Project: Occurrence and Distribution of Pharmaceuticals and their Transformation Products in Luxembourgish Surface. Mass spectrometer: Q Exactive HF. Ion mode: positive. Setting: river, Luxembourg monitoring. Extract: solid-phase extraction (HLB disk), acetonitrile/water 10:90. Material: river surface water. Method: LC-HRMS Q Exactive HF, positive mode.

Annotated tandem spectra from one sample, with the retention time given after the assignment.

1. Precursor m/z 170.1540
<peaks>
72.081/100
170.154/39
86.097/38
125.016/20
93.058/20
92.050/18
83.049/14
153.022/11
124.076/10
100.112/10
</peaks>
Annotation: Composition C10H20NO+; not identified further. (p = 1.00). Elutes at 606 s.
Structure candidates for C10H19NO [M+H]+, most likely first: CC=C(C)C(=O)NCC(C)CC (in silico), p=0.05; 3-methyl-N-(3-methylbutyl)but-2-enamide, CC(C)=CC(=O)NCCC(C)C, p=0.04; CCC(C)CNC(=O)C=C(C)C (in silico), p=0.04; other, p=0.87
Peaks: 72.081 C4H10N+ (loss of C6H10O); 83.049 C5H7O+ (loss of C5H13N); 86.097 C5H12N+ (loss of C5H8O); 100.112 C6H14N+ (loss of C4H6O); 170.154 precursor

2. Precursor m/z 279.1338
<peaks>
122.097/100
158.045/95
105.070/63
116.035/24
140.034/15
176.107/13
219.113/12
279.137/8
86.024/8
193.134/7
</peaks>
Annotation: Formula C14H18N2O4 ([M+H]+), rings plus double bonds: 7. No structure assigned. Elutes at 805 s.
Peaks: 86.024 C3H4NO2+; 105.070 C8H9+; 116.035 C4H6NO3+; 122.097 C8H12N+; 140.034 C6H6NO3+; 158.045 C6H8NO4+; 176.107 C11H14NO+; 193.134 C11H17N2O+ (loss of C3H2O3); 219.113 C12H15N2O2+ (loss of C2H4O2); 279.137 precursor

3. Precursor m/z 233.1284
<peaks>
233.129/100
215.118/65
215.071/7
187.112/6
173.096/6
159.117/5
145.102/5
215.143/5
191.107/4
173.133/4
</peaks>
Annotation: C13H17N2O2+; most likely C13H16N2O2 as [M+H]+. No structure assigned. (p = 0.94). Elutes at 767 s.
Structure candidates for C13H16N2O2 [M+H]+, most likely first: Pirmagrel, O=C(O)CCCCCc1cccc2cncn12, p=0.14; other, p=0.86
Peaks: 145.102 C11H13+ (loss of C2H4N2O2); 159.117 C12H15+ (loss of CH2N2O2); 173.096 C12H13O+ (loss of CH4N2O); 191.107 C12H15O2+ (loss of CH2N2); 215.118 C13H15N2O+ (loss of H2O); 233.129 precursor

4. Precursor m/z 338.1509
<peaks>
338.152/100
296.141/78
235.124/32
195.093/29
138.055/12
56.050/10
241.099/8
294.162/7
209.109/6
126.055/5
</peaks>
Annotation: C16H21FN3O4+; most likely C16H20FN3O4 as [M+H]+. No structure assigned. Likely class: Oxazinanes. (p = 0.95). Elutes at 811 s.
Peaks: 56.050 C3H6N+; 126.055 C6H8NO2+; 138.055 C7H8NO2+; 195.093 C10H12FN2O+; 209.109 C11H14FN2O+; 235.124 C13H16FN2O+; 294.162 C15H21FN3O2+ (loss of CO2); 296.141 C14H19FN3O3+ (loss of C2H2O); 338.152 precursor

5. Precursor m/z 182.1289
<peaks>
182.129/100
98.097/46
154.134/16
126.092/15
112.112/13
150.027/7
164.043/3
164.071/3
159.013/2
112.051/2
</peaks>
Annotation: Composition C9H16N3O+; not identified further. (p = 0.98). Elutes at 657 s.
Peaks: 98.097 C6H12N+ (loss of C3H4N2O); 112.051 C4H6N3O+ (loss of C5H10); 112.112 C7H14N+ (loss of C2H2N2O); 126.092 C7H12NO+ (loss of C2H4N2); 154.134 C8H16N3+ (loss of CO); 182.129 precursor

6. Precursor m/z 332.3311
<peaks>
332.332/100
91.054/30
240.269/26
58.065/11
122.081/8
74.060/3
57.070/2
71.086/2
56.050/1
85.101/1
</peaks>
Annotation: Composition C23H42N+; not identified further. (p = 1.00). Elutes at 1108 s.
Peaks: 56.050 C3H6N+; 57.070 C4H9+; 58.065 C3H8N+; 71.086 C5H11+; 91.054 C7H7+; 240.269 C16H34N+ (loss of C7H8); 332.332 precursor

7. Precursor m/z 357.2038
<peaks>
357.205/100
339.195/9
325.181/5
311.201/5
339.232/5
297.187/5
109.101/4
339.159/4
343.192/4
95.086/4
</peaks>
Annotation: C20H30NaO4+; most likely C20H30O4 as [M+Na]+. No structure assigned. (p = 0.95). Elutes at 1090 s.
Peaks: 95.086 C7H11+; 109.101 C8H13+; 297.187 C20H25O2+ (loss of H5NaO2); 339.195 C20H28NaO3+ (loss of H2O); 357.205 precursor

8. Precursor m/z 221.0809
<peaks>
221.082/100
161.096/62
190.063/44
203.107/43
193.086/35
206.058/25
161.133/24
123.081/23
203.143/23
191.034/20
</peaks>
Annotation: Composition C12H13O4+; not identified further. (p = 1.00). Elutes at 876 s.
Peaks: 123.081 C8H11O+ (loss of C4H2O3); 190.063 C11H10O3+•; 191.034 C10H7O4+ (loss of C2H6); 193.086 C11H13O3+ (loss of CO); 206.058 C11H10O4+•; 221.082 precursor

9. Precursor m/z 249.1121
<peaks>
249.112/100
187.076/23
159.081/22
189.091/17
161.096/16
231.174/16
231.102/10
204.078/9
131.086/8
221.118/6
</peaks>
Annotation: Composition C14H17O4+; not identified further. (p = 1.00). Elutes at 745 s.
Peaks: 131.086 C10H11+; 159.081 C11H11O+ (loss of C3H6O3); 161.096 C11H13O+ (loss of C3H4O3); 187.076 C12H11O2+ (loss of C2H6O2); 189.091 C12H13O2+ (loss of C2H4O2); 204.078 C12H12O3+•; 221.118 C13H17O3+ (loss of CO); 231.102 C14H15O3+ (loss of H2O); 249.112 precursor

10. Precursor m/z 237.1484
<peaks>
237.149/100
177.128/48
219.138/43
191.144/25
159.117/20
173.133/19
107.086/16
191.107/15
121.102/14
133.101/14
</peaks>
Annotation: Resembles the [M+H-2H2O]+ spectrum of Dihydroartemisinin (CC1CCC2C(C)C(O)OC3OC4(C)CCC1C32OO4, m/z 249.1485); the precursor differs by -C. That gives C14H21O3+. The formula is firmer than the structure. Elutes at 909 s.
Peaks: 107.086 C8H11+; 121.102 C9H13+; 133.101 C10H13+; 159.117 C12H15+ (loss of C2H6O3); 173.133 C13H17+ (loss of CH2O2 + H2O); 177.128 C12H17O+ (loss of C2H4O2); 191.107 C12H15O2+ (loss of C2H6O); 191.144 C13H19O+ (loss of CH2O2); 219.138 C14H19O2+ (loss of H2O); 237.149 precursor

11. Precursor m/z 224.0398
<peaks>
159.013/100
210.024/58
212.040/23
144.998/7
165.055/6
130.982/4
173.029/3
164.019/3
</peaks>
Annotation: C7H9ClF2N3O+ fits the precursor and fragments; [M+H]+ of C7H8ClF2N3O. Structure not assigned. Elutes at 151 s.
Peaks: 144.998 C2H4ClF2N2O+ (loss of C5H5N); 159.013 C3H6ClF2N2O+ (loss of C4H3N); 210.024 C6H7ClF2N3O+ (loss of CH2)

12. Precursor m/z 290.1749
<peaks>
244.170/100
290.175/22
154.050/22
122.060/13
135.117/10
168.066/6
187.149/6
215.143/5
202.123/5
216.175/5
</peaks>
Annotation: Composition C17H24NO3+; not identified further. (p = 1.00). Elutes at 1092 s.
Peaks: 122.060 C7H8NO+; 135.117 C10H15+; 154.050 C7H8NO3+; 168.066 C8H10NO3+; 187.149 C14H19+; 202.123 C13H16NO+ (loss of C4H8O2); 215.143 C15H19O+ (loss of C2H5NO2); 216.175 C15H22N+ (loss of C2H2O3); 244.170 C16H22NO+ (loss of CH2O2); 290.175 precursor

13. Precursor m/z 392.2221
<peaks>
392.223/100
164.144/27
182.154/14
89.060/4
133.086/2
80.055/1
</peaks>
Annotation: Composition C25H30NO3+; not identified further. (p = 1.00). Elutes at 823 s.
Peaks: 164.144 C11H18N+; 182.154 C11H20NO+; 392.223 precursor

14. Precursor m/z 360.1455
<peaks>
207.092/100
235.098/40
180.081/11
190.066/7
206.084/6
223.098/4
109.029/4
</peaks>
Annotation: C20H18N5O2+; most likely C20H17N5O2 as [M+H]+. No structure assigned. (p = 0.92). Elutes at 857 s.
Peaks: 180.081 C13H10N+; 190.066 C14H8N+; 207.092 C14H11N2+; 235.098 C14H11N4+

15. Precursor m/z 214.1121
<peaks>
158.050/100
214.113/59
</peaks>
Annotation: C8H16N5S+; most likely C8H15N5S as [M+H]+. No structure assigned. (p = 0.97). Elutes at 897 s.
Structure candidates for C8H15N5S [M+H]+, most likely first: CSc1nc(N)nc(NC(C)(C)C)n1, p=0.29; other, p=0.71

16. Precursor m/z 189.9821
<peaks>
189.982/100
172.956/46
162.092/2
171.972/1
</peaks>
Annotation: Composition C7H6Cl2NO+; not identified further. Likely class: Benzene and substituted derivatives. (p = 1.00). Elutes at 665 s.
Peaks: 172.956 C7H3Cl2O+ (loss of NH3); 189.982 precursor

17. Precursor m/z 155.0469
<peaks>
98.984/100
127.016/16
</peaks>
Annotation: Composition C4H12O4P+; not identified further. Likely class: Organic phosphoric acids and derivatives. May be an in-source fragment. (p = 1.00). Elutes at 855 s.
Peaks: 98.984 H4O4P+ (loss of C4H8); 127.016 C2H8O4P+ (loss of C2H4)

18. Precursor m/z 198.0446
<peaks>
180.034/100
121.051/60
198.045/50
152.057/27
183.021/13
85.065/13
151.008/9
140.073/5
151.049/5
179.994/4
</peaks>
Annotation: C6H8N5OS+; most likely C6H7N5OS as [M+H]+. No structure assigned. (p = 0.96). Elutes at 277 s.
Structure candidates for C6H7N5OS [M+H]+, most likely first: 2-methylsulfinyl-7H-purin-6-amine, CS(=O)c1nc(N)c2[nH]cnc2n1, p=0.09; C[S+]([O-])c1nc(N)nc2[nH]cnc12 (in silico), p=0.03; other, p=0.88
Peaks: 121.051 C5H5N4+ (loss of CH3NOS); 151.008 C5H3N4S+ (loss of CH5NO); 152.057 C5H6N5O+ (loss of CH2S); 180.034 C6H6N5S+ (loss of H2O); 183.021 C5H5N5OS+•; 198.045 precursor

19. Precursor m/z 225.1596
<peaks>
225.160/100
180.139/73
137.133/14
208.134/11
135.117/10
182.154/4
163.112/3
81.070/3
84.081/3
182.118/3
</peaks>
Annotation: Composition C12H21N2O2+; not identified further. (p = 1.00). Elutes at 686 s.
Peaks: 81.070 C6H9+; 84.081 C5H10N+; 135.117 C10H15+ (loss of C2H6N2O2); 137.133 C10H17+ (loss of C2H4N2O2); 163.112 C11H15O+ (loss of CH6N2O); 180.139 C11H18NO+ (loss of CH3NO); 182.118 C10H16NO2+ (loss of C2H5N); 182.154 C11H20NO+ (loss of HNCO); 208.134 C12H18NO2+ (loss of NH3); 225.160 precursor

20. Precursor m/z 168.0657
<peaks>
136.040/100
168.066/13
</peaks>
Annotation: Composition C8H10NO3+; not identified further. (p = 1.00). Elutes at 775 s.
Peaks: 136.040 C7H6NO2+ (loss of CH4O); 168.066 precursor

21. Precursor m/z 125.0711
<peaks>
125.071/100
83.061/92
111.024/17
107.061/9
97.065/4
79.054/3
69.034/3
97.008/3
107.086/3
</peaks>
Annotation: C6H9N2O+; most likely C6H8N2O as [M+H]+. No structure assigned. (p = 0.89). Elutes at 175 s.
Structure candidates for C6H8N2O [M+H]+, most likely first: 1-(1-methylimidazol-2-yl)ethanone, CC(=O)c1nccn1C, p=0.06; 1-(1,4-dihydropyrazin-2-yl)ethanone, CC(=O)C1=CNC=CN1, p=0.03; 1-(4-methyl-4H-pyrazol-3-yl)ethanone, CC(=O)C1=NN=CC1C, p=0.03; other, p=0.88
Peaks: 83.061 C4H7N2+ (loss of C2H2O); 107.061 C6H7N2+ (loss of H2O); 125.071 precursor

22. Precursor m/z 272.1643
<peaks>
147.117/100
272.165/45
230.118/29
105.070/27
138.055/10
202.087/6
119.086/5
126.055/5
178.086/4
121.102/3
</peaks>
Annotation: Composition C17H22NO2+; not identified further. (p = 0.99). Elutes at 936 s.
Peaks: 105.070 C8H9+; 119.086 C9H11+; 126.055 C6H8NO2+; 138.055 C7H8NO2+; 147.117 C11H15+; 202.087 C12H12NO2+ (loss of C5H10); 230.118 C14H16NO2+ (loss of C3H6); 272.165 precursor

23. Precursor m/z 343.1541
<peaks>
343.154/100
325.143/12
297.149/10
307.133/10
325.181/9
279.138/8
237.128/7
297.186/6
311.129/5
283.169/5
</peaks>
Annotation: Composition C20H23O5+; not identified further. (p = 0.99). Elutes at 933 s.
Peaks: 237.128 C17H17O+; 279.138 C19H19O2+ (loss of CH2O2 + H2O); 297.149 C19H21O3+ (loss of CH2O2); 307.133 C20H19O3+ (loss of 2 H2O); 311.129 C19H19O4+ (loss of CH4O); 325.143 C20H21O4+ (loss of H2O); 343.154 precursor

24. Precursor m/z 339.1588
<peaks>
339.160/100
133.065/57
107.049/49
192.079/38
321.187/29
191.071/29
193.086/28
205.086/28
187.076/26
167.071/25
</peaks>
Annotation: Composition C21H23O4+; not identified further. (p = 0.99). Elutes at 1077 s.
Peaks: 107.049 C7H7O+; 133.065 C9H9O+; 167.071 C9H11O3+; 187.076 C12H11O2+; 191.071 C11H11O3+; 192.079 C11H12O3+•; 193.086 C11H13O3+; 205.086 C12H13O3+; 339.160 precursor

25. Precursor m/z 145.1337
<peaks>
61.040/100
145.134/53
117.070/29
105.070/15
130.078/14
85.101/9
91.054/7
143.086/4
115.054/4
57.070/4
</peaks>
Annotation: C7H17N2O+; most likely C7H16N2O as [M+H]+. No structure assigned. (p = 0.99). Elutes at 866 s.
Structure candidates for C7H16N2O [M+H]+, most likely first: N-hexyl-N-methylnitrous amide, CCCCCCN(C)N=O, p=0.10; other, p=0.90
Peaks: 85.101 C6H13+ (loss of CH4N2O); 145.134 precursor

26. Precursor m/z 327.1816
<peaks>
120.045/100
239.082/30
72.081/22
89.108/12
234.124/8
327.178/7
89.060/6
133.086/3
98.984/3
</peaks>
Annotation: C18H23N4O2+; most likely C18H22N4O2 as [M+H]+. No structure assigned. (p = 0.93). Elutes at 732 s.
Peaks: 72.081 C4H10N+; 89.108 C4H13N2+; 120.045 C7H6NO+; 234.124 C12H16N3O2+ (loss of C6H7N); 239.082 C14H11N2O2+ (loss of C4H12N2); 327.178 precursor

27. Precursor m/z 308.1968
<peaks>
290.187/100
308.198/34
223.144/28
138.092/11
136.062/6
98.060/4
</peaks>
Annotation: Composition C16H26N3O3+; not identified further. (p = 0.99). Elutes at 628 s.
Peaks: 138.092 C8H12NO+; 223.144 C12H19N2O2+ (loss of C4H7NO); 290.187 C16H24N3O2+ (loss of H2O); 308.198 precursor

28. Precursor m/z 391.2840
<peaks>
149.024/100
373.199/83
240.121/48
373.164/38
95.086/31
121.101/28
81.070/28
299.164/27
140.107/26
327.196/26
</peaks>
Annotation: Composition C24H39O4+; not identified further. (p = 0.94). Elutes at 900 s.
Peaks: 81.070 C6H9+; 95.086 C7H11+; 121.101 C9H13+; 149.024 C8H5O3+

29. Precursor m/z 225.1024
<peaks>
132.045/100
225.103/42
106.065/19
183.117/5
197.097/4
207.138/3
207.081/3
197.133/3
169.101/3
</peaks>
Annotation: Composition C14H13N2O+; not identified further. (p = 1.00). Elutes at 947 s.
Peaks: 106.065 C7H8N+; 132.045 C8H6NO+ (loss of C6H7N); 225.103 precursor

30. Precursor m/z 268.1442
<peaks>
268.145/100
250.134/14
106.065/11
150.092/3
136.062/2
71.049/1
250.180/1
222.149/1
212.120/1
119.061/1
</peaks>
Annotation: C16H18N3O+; most likely C16H17N3O as [M+H]+. No structure assigned. (p = 0.92). Elutes at 677 s.
Peaks: 71.049 C4H7O+; 106.065 C7H8N+; 119.061 C7H7N2+; 150.092 C9H12NO+; 250.134 C16H16N3+ (loss of H2O); 268.145 precursor

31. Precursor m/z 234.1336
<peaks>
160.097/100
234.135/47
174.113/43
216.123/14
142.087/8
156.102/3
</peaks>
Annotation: C10H20NO5+; most likely C10H19NO5 as [M+H]+. No structure assigned. Likely class: Carboxylic acids and derivatives. (p = 0.99). Elutes at 142 s.
Peaks: 142.087 C7H12NO2+ (loss of C3H8O3); 160.097 C7H14NO3+ (loss of C3H6O2); 174.113 C8H16NO3+ (loss of C2H4O2); 216.123 C10H18NO4+ (loss of H2O); 234.135 precursor

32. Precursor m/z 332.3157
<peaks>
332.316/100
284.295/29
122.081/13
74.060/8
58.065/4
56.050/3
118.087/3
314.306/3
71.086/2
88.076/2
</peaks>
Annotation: Composition C19H42NO3+; not identified further. (p = 0.97). Elutes at 1118 s.
Peaks: 56.050 C3H6N+; 58.065 C3H8N+; 71.086 C5H11+; 74.060 C3H8NO+; 88.076 C4H10NO+; 118.087 C5H12NO2+; 122.081 C4H12NO3+; 284.295 C18H38NO+ (loss of CH4O2); 314.306 C19H40NO2+ (loss of H2O); 332.316 precursor

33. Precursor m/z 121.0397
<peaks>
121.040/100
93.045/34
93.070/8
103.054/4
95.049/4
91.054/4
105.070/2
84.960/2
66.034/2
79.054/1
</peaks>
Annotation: Composition C6H5N2O+; not identified further. (p = 0.99). Elutes at 157 s.
Structure candidates for C6H6N2O2 [M+H-H2O]+, most likely first: Urocanic acid, O=C(O)C=Cc1cnc[nH]1, p=0.30; other, p=0.70
Peaks: 66.034 C4H4N+ (loss of C2HNO); 93.045 C5H5N2+ (loss of CO); 121.040 precursor

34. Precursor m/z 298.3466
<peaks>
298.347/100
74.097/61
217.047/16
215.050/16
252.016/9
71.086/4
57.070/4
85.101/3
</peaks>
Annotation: Composition C20H44N+; not identified further. (p = 1.00). Elutes at 1114 s.
Peaks: 57.070 C4H9+; 71.086 C5H11+; 74.097 C4H12N+; 85.101 C6H13+; 298.347 precursor
